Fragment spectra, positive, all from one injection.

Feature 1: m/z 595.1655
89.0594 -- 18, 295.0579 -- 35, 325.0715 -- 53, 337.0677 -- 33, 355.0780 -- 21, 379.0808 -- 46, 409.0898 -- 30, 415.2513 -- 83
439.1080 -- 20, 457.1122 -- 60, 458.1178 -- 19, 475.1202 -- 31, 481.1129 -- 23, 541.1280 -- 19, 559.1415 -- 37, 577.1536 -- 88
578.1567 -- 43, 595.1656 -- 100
Ion formula C27H31O15+; adduct and structure open. (p = 1.00). Retention 1.8 min.
Annotated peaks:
89.0594 C4H9O2+
295.0579 C17H11O5+
325.0715 C18H13O6+
337.0677 C19H13O6+
355.0780 C19H15O7+
439.1080 C16H23O14+
457.1122 C23H21O10+
475.1202 C23H23O11+
541.1280 C27H25O12+
559.1415 C27H27O13+
577.1536 C27H29O14+
595.1656 precursor

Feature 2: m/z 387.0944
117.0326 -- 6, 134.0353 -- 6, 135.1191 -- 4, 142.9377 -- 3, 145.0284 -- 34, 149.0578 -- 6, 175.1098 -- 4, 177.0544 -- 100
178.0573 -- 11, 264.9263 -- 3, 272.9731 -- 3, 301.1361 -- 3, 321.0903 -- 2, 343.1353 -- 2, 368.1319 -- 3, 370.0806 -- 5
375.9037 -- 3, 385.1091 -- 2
Ion C16H19O11+, likely [M+H]+ of C16H18O11; structure open. (p = 0.96). Retention 1.5 min.
Annotated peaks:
117.0326 C8H5O+
145.0284 C9H5O2+
149.0578 C9H9O2+
177.0544 C10H9O3+
Ranked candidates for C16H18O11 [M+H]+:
30% O-Feruloylgalactaric acid, COc1cc(C=CC(=O)OC(C(=O)O)C(O)C(O)C(O)C(=O)O)ccc1O
70% not listed

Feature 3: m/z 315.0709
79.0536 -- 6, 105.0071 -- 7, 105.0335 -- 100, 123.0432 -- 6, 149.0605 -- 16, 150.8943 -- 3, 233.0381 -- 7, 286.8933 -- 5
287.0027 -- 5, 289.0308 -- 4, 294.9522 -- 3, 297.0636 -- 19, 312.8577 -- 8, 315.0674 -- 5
Ion formula C13H15O9+; adduct and structure open. Another ion of the same compound would help confirm this. (p = 0.97). Retention 1.2 min.
Annotated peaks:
79.0536 C6H7+
105.0335 C7H5O+
123.0432 C7H7O2+
149.0605 C9H9O2+
315.0674 precursor

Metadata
Source: Citrus sinensis
Mass spectrometer: maXis 4G
Extract: ethanol (100%)
Material: leaf
Project: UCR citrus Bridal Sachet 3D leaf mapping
